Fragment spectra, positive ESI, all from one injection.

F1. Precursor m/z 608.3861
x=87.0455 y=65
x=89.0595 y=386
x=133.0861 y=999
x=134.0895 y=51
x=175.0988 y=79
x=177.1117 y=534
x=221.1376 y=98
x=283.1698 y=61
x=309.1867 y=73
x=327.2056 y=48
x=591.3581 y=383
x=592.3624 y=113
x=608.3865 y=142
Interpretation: Level 3: C26H54O14 | [M+NH4]+ | HO-PEG13-OH or isomer | OCCOCCOCCOCCOCCOCCOCCOCCOCCOCCOCCOCCOCCO. Retention time: 3.4 min.

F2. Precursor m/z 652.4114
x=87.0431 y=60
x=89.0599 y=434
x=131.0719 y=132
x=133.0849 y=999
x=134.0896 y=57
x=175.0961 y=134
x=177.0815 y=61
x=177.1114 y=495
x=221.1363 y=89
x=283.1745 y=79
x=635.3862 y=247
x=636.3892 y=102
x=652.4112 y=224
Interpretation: Tentative: HO-PEG14-OH (C28H58O15, [M+NH4]+), OCCOCCOCCOCCOCCOCCOCCOCCOCCOCCOCCOCCOCCOCCO, or a close isomer. Retention time: 3.5 min.

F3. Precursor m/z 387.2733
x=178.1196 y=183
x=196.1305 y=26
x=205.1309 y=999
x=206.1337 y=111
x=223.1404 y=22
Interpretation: Ion formula C20H36N4NaO2+; adduct and structure open. Retention time: 3.7 min.

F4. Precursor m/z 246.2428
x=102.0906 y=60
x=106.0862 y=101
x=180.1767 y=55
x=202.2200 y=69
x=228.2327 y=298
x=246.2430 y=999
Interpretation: Ion formula C14H32NO2+; adduct and structure open. Retention time: 4.6 min.
Structure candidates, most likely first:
  Myristic acid, CCCCCCCCCCCCCC(=O)O as [M+NH4]+ (0.22)
  2-[decyl(2-hydroxyethyl)amino]ethanol, CCCCCCCCCCN(CCO)CCO as [M+H]+ (0.09)
  none of these (0.69)

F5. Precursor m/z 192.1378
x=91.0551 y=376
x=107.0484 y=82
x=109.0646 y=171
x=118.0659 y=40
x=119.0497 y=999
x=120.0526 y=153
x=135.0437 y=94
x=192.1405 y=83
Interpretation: Ion formula C12H18NO+; adduct and structure open. Retention time: 4.7 min.

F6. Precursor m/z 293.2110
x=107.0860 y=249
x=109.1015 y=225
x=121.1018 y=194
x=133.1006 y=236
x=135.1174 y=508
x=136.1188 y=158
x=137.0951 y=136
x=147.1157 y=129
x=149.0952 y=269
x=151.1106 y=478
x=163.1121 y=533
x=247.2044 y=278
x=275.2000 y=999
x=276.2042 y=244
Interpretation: Ion formula C18H29O3+; adduct and structure open. Retention time: 4.9 min.

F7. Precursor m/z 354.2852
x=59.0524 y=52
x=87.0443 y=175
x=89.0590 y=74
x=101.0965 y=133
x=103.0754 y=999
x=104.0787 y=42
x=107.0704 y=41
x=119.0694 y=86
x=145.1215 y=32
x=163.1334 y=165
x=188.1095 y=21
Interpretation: C17H40NO6+; most likely C17H36O6 as [M+NH4]+. No structure assigned. Retention time: 6.0 min.
Structure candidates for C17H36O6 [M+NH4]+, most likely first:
  CCCCOCCOCCOCOCCOCCOCCCC (0.42)
  none of these (0.58)

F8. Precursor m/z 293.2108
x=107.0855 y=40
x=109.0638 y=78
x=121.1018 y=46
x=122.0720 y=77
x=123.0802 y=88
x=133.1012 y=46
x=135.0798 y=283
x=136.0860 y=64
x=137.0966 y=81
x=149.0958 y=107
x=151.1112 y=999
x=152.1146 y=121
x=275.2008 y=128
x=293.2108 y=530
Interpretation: Level 4: C18H29O3+. Retention time: 6.0 min.

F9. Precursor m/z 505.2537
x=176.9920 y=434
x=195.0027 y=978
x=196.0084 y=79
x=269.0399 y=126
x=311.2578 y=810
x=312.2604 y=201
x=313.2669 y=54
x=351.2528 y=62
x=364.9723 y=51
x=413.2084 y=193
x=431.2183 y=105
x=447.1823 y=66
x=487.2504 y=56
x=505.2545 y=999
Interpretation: Lipid LPG 16:1 (C22H43O9P, [M+Na]+); chains and positions are not fixed. Retention time: 6.2 min.

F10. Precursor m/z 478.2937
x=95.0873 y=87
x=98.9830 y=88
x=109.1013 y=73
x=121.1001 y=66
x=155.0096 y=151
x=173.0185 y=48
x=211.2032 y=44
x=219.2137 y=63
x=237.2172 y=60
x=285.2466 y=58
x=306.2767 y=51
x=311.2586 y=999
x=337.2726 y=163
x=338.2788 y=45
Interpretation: Ion formula C23H45NO7P+; adduct and structure open. Retention time: 6.3 min.

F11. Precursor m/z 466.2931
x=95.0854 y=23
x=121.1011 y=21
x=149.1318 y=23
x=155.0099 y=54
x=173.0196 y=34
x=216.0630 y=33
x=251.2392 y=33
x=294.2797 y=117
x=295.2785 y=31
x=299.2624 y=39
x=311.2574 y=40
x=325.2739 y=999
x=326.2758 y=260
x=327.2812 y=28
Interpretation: lysophosphatidylethanolamine; LPE 17:1; C22H44NO7P; [M+H]+. Retention time: 6.4 min.

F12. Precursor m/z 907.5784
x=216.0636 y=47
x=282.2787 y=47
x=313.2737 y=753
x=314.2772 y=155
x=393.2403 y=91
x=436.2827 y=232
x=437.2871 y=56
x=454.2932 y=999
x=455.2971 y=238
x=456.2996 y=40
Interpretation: Ion formula C42H89N2O14P2+; adduct and structure open. Likely class: Glycerophospholipids. Retention time: 6.5 min.

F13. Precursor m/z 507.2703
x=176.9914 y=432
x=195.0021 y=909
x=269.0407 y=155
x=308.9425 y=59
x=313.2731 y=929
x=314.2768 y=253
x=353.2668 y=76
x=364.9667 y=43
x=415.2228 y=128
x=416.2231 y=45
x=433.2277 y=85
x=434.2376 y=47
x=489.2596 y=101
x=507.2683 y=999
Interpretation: Lipid LPG 16:0 (C22H45O9P, [M+Na]+); chains and positions are not fixed. Retention time: 6.7 min.

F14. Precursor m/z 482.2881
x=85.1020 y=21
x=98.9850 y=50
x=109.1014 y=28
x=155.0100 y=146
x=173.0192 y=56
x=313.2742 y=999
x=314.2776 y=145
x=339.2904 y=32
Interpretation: Ion formula C22H45NO8P+; adduct and structure open. Likely class: Glycerophospholipids. Retention time: 6.9 min.

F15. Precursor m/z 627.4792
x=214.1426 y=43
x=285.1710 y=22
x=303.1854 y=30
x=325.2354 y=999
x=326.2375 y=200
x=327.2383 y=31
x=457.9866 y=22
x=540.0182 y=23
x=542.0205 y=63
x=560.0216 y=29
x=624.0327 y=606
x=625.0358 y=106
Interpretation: Ion formula C34H68NaO8+; adduct and structure open. Retention time: 7.2 min.

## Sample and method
Organism or sample type: Leptospira
Acquired on: maXis
Strain: V10
Method: C18 LC-MS/MS positive mode, maXis
Medium: medium with vitamin B12
Title: Leptospira-media-test
MassIVE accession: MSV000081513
